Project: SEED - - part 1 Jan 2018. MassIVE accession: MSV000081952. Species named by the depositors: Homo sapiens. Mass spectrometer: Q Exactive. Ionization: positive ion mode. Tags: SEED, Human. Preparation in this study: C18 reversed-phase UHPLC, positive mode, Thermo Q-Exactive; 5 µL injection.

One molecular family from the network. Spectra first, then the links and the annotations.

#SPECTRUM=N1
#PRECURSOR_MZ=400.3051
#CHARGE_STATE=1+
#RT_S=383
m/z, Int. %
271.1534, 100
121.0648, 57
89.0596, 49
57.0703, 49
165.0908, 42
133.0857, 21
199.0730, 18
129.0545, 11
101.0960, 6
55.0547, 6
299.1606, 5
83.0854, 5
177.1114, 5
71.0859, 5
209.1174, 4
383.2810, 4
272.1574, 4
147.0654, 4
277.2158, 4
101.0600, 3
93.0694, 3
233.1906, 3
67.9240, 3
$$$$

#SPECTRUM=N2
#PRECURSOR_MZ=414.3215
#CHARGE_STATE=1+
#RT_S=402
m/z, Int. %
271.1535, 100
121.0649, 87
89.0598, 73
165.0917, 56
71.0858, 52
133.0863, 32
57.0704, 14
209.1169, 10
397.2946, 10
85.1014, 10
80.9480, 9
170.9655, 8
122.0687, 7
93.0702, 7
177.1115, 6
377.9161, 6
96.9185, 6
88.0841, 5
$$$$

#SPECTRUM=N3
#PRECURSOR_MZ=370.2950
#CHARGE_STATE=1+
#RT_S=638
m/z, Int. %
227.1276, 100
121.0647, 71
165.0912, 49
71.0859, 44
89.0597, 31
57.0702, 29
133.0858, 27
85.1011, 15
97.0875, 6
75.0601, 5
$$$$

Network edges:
N2 vs N3: delta m/z 44.0265, +C2H4O
N2 vs N1: delta m/z 14.0164, +CH2

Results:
N3: Lipid MG 18:3 (C21H36O4, [M+NH4]+), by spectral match. The chain is known only by its carbons and double bonds.
N2: Main product ions: 271.1535 C14H23O5+, 209.1169 C12H17O3+, 165.0917 C10H13O2+, 121.0649 C8H9O+, 71.0858 C5H11+, 57.0704 C4H9+. The ion is C23H44NO5+. Estimated probability 1.00.
N1: C22H42NO5+; most likely C22H38O5 as [M+NH4]+. No structure assigned.
